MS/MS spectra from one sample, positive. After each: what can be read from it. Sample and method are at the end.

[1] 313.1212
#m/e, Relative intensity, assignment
104.0529, 100.0, C4H10NS+
136.0758, 78.5, C8H10NO+
70.0654, 40.6, C4H8N+
56.0500, 40.2, C3H6N+
86.0966, 23.1, C5H12N+
72.0811, 22.9, C4H10N+
169.1338, 19.2, 
84.0810, 15.0, C5H10N+
110.0713, 12.9, 
61.0111, 12.5, C2H5S+
182.0808, 12.3, C9H12NO3+
197.1278, 9.4, 
129.1022, 8.6, 
116.0705, 7.8, C5H10NO2+
Best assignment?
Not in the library, but it fragments like H-Met-Phe-OH (CSCCC(N)C(=O)NC(Cc1ccccc1)C(=O)O) offset by +15.9949 = +O. Likely C14H20N2O4S, observed as [M+H]+. The link is tentative. RT 46 s.

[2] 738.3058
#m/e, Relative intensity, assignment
120.0809, 100.0, C8H10N+
263.1024, 23.4, C13H15N2O4+
86.0966, 19.5, C5H12N+
188.0710, 18.3, C11H10NO2+
70.0654, 17.7, C4H8N+
205.0975, 13.3, C11H13N2O2+
320.1239, 10.3, C15H18N3O5+
72.0810, 8.0, C4H10N+
261.1234, 7.7, C14H17N2O3+
345.1558, 7.2, 
84.0444, 6.0, C4H6NO+
74.0603, 5.4, C3H8NO+
84.0810, 5.4, C5H10N+
376.1520, 5.3, 
What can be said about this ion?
C35H44N7O11+; most likely C35H43N7O11 as [M+H]+. No structure assigned. (p = 0.92). RT 220 s.

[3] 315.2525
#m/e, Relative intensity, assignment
279.2318, 100.0, C18H31O2+
81.0701, 72.6, C6H9+
95.0857, 62.8, C7H11+
67.0546, 49.5, C5H7+
109.1011, 46.2, C8H13+
261.2214, 42.6, C18H29O+
123.1171, 31.0, C9H15+
69.0703, 28.1, C5H9+
161.1320, 26.4, C12H17+
121.1013, 26.3, C9H13+
243.2112, 16.8, C18H27+
85.0286, 16.4, C4H5O2+
133.1010, 14.9, C10H13+
60.0448, 14.9, 
Which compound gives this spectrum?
The ion is C18H35O4+. (p = 1.00). RT 260 s.

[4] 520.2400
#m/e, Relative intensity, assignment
102.0550, 100.0, C4H8NO2+
129.1023, 97.0, C6H13N2O+
84.0809, 72.3, C5H10N+
147.1128, 70.8, C6H15N2O2+
520.2433, 70.8, precursor
86.0965, 57.7, C5H12N+
70.0655, 55.6, C4H8N+
218.1504, 53.2, C9H20N3O3+
174.0584, 48.1, C7H12NO2S+
130.0865, 43.8, C6H12NO2+
146.0633, 38.6, C6H12NOS+
72.0811, 35.7, C4H10N+
84.0446, 35.0, C4H6NO+
104.0530, 32.2, C4H10NS+
Best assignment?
C21H38N5O8S+; most likely C21H37N5O8S as [M+H]+. No structure assigned. (p = 0.98). RT 35 s.
Structure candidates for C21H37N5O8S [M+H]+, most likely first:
- CSCCC(NC(C)=O)C(=O)NC(CCC(=O)O)C(=O)NC(C)C(=O)NC(CCCCN)C(=O)O (in silico) 22%
- other 78%

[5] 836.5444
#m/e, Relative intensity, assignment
184.0734, 100.0, 
651.5342, 41.3, 
59.0495, 29.1, C3H7O+
81.0702, 14.5, C6H9+
95.0857, 14.4, C7H11+
91.0544, 13.6, C7H7+
57.0706, 11.4, C4H9+
93.0700, 10.5, C7H9+
569.1149, 8.9, 
447.6771, 8.4, 
85.1014, 8.4, C6H13+
71.0859, 8.3, C5H11+
117.0706, 8.2, C9H9+
515.7451, 8.1, 
Best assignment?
PS 40:6, C46H78NO10P, [M+H]+; phosphatidylserine by its class-specific fragments. RT 543 s.

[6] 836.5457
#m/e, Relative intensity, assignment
184.0736, 100.0, 
651.5359, 34.0, 
81.0701, 10.1, C6H9+
57.0704, 9.7, C4H9+
86.0967, 9.0, 
71.0859, 8.6, C5H11+
652.5472, 8.4, 
85.1010, 7.5, C6H13+
67.0545, 7.3, C5H7+
417.0984, 6.9, 
109.1016, 6.9, C8H13+
150.8704, 6.5, 
58.9131, 5.2, 
52.8977, 5.0, 
Best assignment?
Fragments are those of a phosphatidylserine. Mass fits PS 40:6, C46H78NO10P, as [M+H]+. RT 512 s.

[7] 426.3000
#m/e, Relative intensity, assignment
337.2527, 100.0, C24H33O+
90.0550, 90.2, C3H8NO2+
426.3011, 78.2, precursor
319.2417, 54.0, C24H31+
209.1330, 38.9, C16H17+
227.1435, 30.9, C16H19O+
172.0970, 29.1, C8H14NO3+
213.1642, 24.2, C16H21+
199.1478, 18.8, C15H19+
95.0856, 18.1, C7H11+
225.1644, 17.6, C17H21+
211.1483, 17.0, C16H19+
227.1784, 16.9, 
107.0857, 16.2, C8H11+
Identity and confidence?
C27H40NO3+; most likely C27H43NO5 as [M+H-2H2O]+. No structure assigned. (p = 0.87). RT 276 s.

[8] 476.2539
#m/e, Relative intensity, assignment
104.0529, 100.0, C4H10NS+
86.0966, 53.5, C5H12N+
72.0811, 48.5, C4H10N+
129.1023, 33.6, C6H13N2O+
288.1375, 30.4, C12H22N3O3S+
203.1214, 24.5, C9H19N2OS+
70.0655, 23.4, C4H8N+
157.0973, 17.4, C7H13N2O2+
56.0500, 16.7, C3H6N+
243.1154, 15.5, 
228.1344, 14.2, C10H18N3O3+
189.1236, 11.8, C8H17N2O3+
231.1164, 11.2, 
84.0809, 10.6, C5H10N+
What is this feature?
C20H38N5O6S+; most likely C20H37N5O6S as [M+H]+. No structure assigned. (p = 0.96). RT 156 s.

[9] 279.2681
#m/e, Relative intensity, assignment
279.2676, 100.0, precursor
95.0856, 64.7, C7H11+
81.0701, 60.8, C6H9+
67.0546, 56.4, C5H7+
83.0857, 45.3, C6H11+
69.0703, 41.8, C5H9+
109.1014, 35.2, C8H13+
121.1012, 33.5, C9H13+
97.1012, 29.3, C7H13+
135.1170, 28.0, C10H15+
123.1169, 24.0, C9H15+
261.2589, 19.3, C19H33+
107.0858, 16.5, C8H11+
93.0699, 15.9, C7H9+
Best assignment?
The ion is C19H35O+. (p = 1.00). RT 487 s.

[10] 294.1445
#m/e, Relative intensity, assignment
120.0808, 100.0, C8H10N+
276.1342, 76.0, C14H18N3O3+
83.0606, 65.2, C4H7N2+
166.0865, 61.9, C9H12NO2+
72.0811, 49.9, C4H10N+
84.0446, 48.1, C4H6NO+
86.0965, 43.5, C5H12N+
231.1130, 39.6, C13H15N2O2+
84.0809, 30.9, C5H10N+
277.1161, 28.8, 
70.0655, 22.1, C4H8N+
129.1023, 20.5, C6H13N2O+
110.0716, 12.7, C5H8N3+
136.0757, 11.7, C8H10NO+
Identity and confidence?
The ion is C14H20N3O4+. (p = 1.00). RT 45 s.

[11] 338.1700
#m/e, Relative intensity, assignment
86.0966, 100.0, C5H12N+
120.0809, 87.9, C8H10N+
72.0812, 61.8, C4H10N+
70.0655, 47.9, C4H8N+
129.1022, 38.3, C6H13N2O+
136.0761, 37.2, C8H10NO+
84.0810, 32.9, C5H10N+
84.0448, 28.2, C4H6NO+
221.1295, 24.9, C12H17N2O2+
193.0975, 24.9, C10H13N2O2+
74.0604, 20.8, C3H8NO+
110.0715, 19.1, C5H8N3+
176.1071, 15.7, C11H14NO+
147.1131, 14.5, C6H15N2O2+
Which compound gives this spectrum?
C16H24N3O5+; most likely C16H23N3O5 as [M+H]+. No structure assigned. (p = 0.91). RT 64 s.

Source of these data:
Organism: Mus musculus
Acquired on: Q Exactive
Preparation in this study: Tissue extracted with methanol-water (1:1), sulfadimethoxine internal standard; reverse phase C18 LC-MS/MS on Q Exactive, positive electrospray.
This injection: method: reverse phase C18, positive ESI, Q Exactive; extract: methanol-water (1:1); material: ileum
Title: ABX 3D Mouse Plates 1-16
Keywords: 3DMouse
Repository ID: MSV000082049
